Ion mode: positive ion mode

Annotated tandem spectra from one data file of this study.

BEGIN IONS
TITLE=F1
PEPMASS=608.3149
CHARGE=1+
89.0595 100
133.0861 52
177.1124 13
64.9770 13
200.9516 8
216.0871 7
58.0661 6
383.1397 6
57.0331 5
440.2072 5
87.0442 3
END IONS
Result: Likely formula C24H46O16 ([M+NH4]+, ion C24H50NO16+). Likely class: Organooxygen compounds. (p = 0.92).
Possible structures for C24H46O16 [M+NH4]+ (probability): O=C(O)C1OC(OCCOCCOCCOCCOCCOCCOCCOCCOCCO)C(O)C(O)C1O (in silico): 0.12; something else: 0.88
Fragment ions: 57.0331: C3H5O+; 89.0595: C4H9O2+; 133.0861: C6H13O3+; 177.1124: C8H17O4+; 200.9516: C2HO11+; 216.0871: C9H14NO5+

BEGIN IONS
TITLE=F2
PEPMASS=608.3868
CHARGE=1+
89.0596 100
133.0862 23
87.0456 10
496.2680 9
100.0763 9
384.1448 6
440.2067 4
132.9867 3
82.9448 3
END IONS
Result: HO-PEG13-OH, OCCOCCOCCOCCOCCOCCOCCOCCOCCOCCOCCOCCOCCO; C26H54O14, [M+NH4]+. No standard was run. (p = 0.93).
Possible structures for C26H54O14 [M+NH4]+ (probability): HO-PEG13-OH, OCCOCCOCCOCCOCCOCCOCCOCCOCCOCCOCCOCCOCCO: 0.93; something else: 0.07
Fragment ions: 89.0596: C4H9O2+ from *CCOCCO; 133.0862: C6H13O3+ from *CCOCCOCCO

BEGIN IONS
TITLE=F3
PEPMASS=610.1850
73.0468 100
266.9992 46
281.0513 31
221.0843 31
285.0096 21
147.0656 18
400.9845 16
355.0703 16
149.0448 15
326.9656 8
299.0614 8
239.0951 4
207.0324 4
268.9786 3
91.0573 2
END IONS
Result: No annotation.

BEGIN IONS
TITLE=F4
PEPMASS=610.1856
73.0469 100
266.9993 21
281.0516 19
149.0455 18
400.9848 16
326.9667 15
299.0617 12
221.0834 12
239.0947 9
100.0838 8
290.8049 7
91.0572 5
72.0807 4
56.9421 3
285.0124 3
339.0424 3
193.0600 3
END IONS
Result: Unassigned.

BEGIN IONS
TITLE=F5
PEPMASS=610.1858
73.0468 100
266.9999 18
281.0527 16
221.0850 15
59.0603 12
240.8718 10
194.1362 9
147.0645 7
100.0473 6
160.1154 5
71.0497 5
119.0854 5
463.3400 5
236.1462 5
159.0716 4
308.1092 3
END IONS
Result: No annotation.

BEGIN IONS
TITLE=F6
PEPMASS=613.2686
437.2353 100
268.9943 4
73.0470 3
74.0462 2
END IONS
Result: No annotation.

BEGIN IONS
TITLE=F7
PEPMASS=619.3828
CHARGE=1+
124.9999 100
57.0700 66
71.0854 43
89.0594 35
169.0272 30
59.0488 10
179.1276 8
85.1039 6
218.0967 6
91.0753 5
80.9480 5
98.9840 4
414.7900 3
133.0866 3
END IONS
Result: Likely formula C28H59O12P ([M+H]+, ion C28H60O12P+). Likely class: Organic phosphoric acids and derivatives. (p = 0.93).
Possible structures for C28H59O12P [M+H]+ (probability): CCCCCCCCCCCCOCCOCCOCCOCCOCCOCCOCCOCCOP(=O)(O)O: 0.52; something else: 0.48
Fragment ions: 57.0700: C4H9+; 59.0488: C3H7O+; 71.0854: C5H11+; 89.0594: C4H9O2+; 91.0753: C4H11O2+; 124.9999: C2H6O4P+; 179.1276: C8H19O4+

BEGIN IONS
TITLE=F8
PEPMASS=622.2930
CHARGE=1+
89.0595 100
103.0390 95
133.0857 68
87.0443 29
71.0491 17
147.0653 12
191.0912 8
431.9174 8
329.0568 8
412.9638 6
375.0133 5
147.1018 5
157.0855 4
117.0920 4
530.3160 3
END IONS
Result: Likely formula C24H44O17 ([M+NH4]+, ion C24H48NO17+). (p = 0.93).
Possible structures for C24H44O17 [M+NH4]+ (probability): O=C(COCCOCCOCCOCCOCCOCCOCCOCCO)OC1OC(C(=O)O)C(O)C(O)C1O (in silico): 0.14; something else: 0.86
Fragment ions: 71.0491: C4H7O+; 87.0443: C4H7O2+; 89.0595: C4H9O2+; 103.0390: C4H7O3+; 133.0857: C6H13O3+; 147.0653: C6H11O4+; 147.1018: C7H15O3+; 157.0855: C8H13O3+; 191.0912: C8H15O5+

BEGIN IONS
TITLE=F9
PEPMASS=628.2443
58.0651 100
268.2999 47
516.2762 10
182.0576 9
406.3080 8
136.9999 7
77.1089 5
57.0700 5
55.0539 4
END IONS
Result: Unknown.

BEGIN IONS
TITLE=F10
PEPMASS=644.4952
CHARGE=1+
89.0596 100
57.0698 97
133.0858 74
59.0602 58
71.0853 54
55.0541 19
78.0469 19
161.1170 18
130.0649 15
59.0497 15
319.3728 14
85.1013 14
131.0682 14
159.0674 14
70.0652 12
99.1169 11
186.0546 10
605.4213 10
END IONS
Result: Likely formula C32H66O11 ([M+NH4]+, ion C32H70NO11+). (p = 0.92).
Possible structures for C32H66O11 [M+NH4]+ (probability): CCCCCCCCCCCCOCCOCCOCCOCCOCCOCCOCCOCCOCCOCCO: 0.44; CCCCCCCCCCOCCOCCOCCOCCOCCOCCOCCOCCOCCOCCOCC: 0.21; something else: 0.35
Fragment ions: 55.0541: C4H7+; 57.0698: C4H9+; 59.0497: C3H7O+; 71.0853: C5H11+; 78.0469: C6H6+•; 85.1013: C6H13+; 89.0596: C4H9O2+; 99.1169: C7H15+; 133.0858: C6H13O3+; 159.0674: C10H9NO+•; 161.1170: C8H17O3+; 186.0546: C11H8NO2+

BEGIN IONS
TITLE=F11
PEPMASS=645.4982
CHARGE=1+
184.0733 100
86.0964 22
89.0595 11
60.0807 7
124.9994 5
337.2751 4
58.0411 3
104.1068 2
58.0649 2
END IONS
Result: sphingomyelin; SM 30:2;O2; C35H69N2O6P; [M+H]+.
Fragment ions: 60.0807: C3H10N+; 86.0964: C5H12N+; 124.9994: C2H6O4P+; 184.0733: C5H15NO4P+

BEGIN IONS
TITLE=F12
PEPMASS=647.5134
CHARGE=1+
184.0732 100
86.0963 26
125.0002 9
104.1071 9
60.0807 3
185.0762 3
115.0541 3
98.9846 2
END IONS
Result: Lipid: SM 30:1;O2 (C35H71N2O6P, [M+H]+). Only the total of carbons and double bonds is known.
Fragment ions: 86.0963: C5H12N+; 104.1071: C5H14NO+; 125.0002: C2H6O4P+; 184.0732: C5H15NO4P+

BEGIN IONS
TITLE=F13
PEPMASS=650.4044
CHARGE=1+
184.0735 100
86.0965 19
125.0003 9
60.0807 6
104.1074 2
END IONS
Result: [M]+ of PC 24:2;O2, C32H61NO10P. (p = 0.95).
Fragment ions: 60.0807: C3H10N+; 86.0965: C5H12N+; 125.0003: C2H6O4P+; 184.0735: C5H15NO4P+

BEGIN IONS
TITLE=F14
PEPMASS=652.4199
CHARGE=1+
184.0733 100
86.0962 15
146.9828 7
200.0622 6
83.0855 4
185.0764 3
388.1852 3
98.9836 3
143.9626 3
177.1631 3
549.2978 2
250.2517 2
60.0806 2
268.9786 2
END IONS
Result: The ion is C32H63NO10P+. (p = 0.99).
Fragment ions: 83.0855: C6H11+; 86.0962: C5H12N+; 184.0733: C5H15NO4P+

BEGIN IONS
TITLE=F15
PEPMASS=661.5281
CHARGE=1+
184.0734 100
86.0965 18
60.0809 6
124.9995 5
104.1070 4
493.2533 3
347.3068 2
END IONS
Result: Level 3: SM 31:1;O2 | C36H73N2O6P | [M+H]+. Only the total of carbons and double bonds is known.
Fragment ions: 60.0809: C3H10N+; 86.0965: C5H12N+; 124.9995: C2H6O4P+; 184.0734: C5H15NO4P+

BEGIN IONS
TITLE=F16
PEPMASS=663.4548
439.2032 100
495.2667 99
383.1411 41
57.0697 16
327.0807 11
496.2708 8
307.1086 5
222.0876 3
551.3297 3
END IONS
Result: No annotation.

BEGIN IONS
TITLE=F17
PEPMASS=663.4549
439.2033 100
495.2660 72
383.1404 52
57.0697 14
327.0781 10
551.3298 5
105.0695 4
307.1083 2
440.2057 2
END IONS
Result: Unknown.

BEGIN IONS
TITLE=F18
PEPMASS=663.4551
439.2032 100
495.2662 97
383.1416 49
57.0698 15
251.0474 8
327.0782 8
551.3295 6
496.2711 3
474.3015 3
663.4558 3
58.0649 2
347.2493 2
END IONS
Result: Unknown.

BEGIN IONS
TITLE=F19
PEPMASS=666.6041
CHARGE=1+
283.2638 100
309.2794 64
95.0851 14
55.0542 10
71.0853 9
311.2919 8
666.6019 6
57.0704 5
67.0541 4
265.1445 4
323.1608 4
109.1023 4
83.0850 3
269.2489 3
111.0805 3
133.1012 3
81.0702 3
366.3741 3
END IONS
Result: Likely formula C41H76O5 ([M+NH4]+, ion C41H80NO5+). (p = 0.94).
Fragment ions: 55.0542: C4H7+; 57.0704: C4H9+; 67.0541: C5H7+; 71.0853: C5H11+; 95.0851: C7H11+; 265.1445: C15H21O4+; 283.2638: C18H35O2+; 309.2794: C20H37O2+; 666.6019: C41H80NO5+ precursor

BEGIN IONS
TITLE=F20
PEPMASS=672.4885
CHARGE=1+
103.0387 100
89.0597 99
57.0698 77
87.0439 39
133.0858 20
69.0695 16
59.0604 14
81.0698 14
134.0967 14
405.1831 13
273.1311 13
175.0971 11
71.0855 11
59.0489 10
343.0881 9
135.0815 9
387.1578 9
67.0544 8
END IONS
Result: Likely formula C33H66O12 ([M+NH4]+, ion C33H70NO12+). (p = 0.91).
Possible structures for C33H66O12 [M+NH4]+ (probability): CCCCCCCCCCCCCOCCOCCOCCOCCOCCOCCOCCOCCOCCOCC(=O)O: 0.52; something else: 0.48
Fragment ions: 57.0698: C4H9+; 59.0489: C3H7O+; 67.0544: C5H7+; 69.0695: C5H9+; 71.0855: C5H11+; 81.0698: C6H9+; 87.0439: C4H7O2+; 89.0597: C4H9O2+; 103.0387: C4H7O3+; 133.0858: C6H13O3+; 175.0971: C8H15O4+

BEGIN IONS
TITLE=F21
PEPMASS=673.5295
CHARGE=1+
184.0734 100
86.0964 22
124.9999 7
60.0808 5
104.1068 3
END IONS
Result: SM 32:2;O2, C37H73N2O6P, [M+H]+; sphingomyelin by its class-specific fragments. Sum composition; the individual chains are not resolved.
Fragment ions: 60.0808: C3H10N+; 86.0964: C5H12N+; 124.9999: C2H6O4P+; 184.0734: C5H15NO4P+

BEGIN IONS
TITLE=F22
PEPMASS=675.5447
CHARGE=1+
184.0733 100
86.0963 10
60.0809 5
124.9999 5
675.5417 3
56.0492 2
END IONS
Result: sphingomyelin; SM 32:1;O2; C37H75N2O6P; [M+H]+.
Fragment ions: 60.0809: C3H10N+; 86.0963: C5H12N+; 124.9999: C2H6O4P+; 184.0733: C5H15NO4P+; 675.5417: C37H76N2O6P+ precursor

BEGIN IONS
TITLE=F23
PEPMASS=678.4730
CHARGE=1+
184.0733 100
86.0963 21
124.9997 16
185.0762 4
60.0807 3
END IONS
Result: The ion is C35H69NO9P+. Likely class: Glycerophospholipids. (p = 0.98).
Fragment ions: 86.0963: C5H12N+; 124.9997: C2H6O4P+; 184.0733: C5H15NO4P+

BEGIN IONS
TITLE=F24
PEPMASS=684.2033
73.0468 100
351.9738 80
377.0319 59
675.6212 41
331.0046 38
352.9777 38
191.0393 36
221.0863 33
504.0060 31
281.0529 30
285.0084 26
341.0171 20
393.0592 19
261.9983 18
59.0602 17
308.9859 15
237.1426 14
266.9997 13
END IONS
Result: No annotation.

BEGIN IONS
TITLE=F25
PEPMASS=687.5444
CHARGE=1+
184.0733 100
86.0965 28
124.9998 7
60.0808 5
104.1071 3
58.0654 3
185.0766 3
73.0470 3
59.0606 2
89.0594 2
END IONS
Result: [M+H]+ of SM 33:2;O2, C38H75N2O6P (rule-based lipid annotation).
Fragment ions: 60.0808: C3H10N+; 86.0965: C5H12N+; 124.9998: C2H6O4P+; 184.0733: C5H15NO4P+

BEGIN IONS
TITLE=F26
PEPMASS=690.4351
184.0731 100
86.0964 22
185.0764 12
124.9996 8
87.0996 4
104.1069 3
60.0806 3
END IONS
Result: No annotation.

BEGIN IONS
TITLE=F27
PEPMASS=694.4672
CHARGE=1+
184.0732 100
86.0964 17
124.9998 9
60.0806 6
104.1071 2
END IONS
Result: [M]+ of PC 27:1;O2, C35H69NO10P. (p = 0.94).
Fragment ions: 60.0806: C3H10N+; 86.0964: C5H12N+; 124.9998: C2H6O4P+; 184.0732: C5H15NO4P+

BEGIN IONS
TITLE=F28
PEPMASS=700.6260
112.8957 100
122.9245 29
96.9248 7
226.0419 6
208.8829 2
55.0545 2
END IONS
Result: No annotation.

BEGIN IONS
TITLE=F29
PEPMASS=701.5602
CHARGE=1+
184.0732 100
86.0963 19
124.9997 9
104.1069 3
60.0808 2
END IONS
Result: [M+H]+ of SM 34:2;O2, C39H77N2O6P (rule-based lipid annotation).
Fragment ions: 86.0963: C5H12N+; 124.9997: C2H6O4P+; 184.0732: C5H15NO4P+
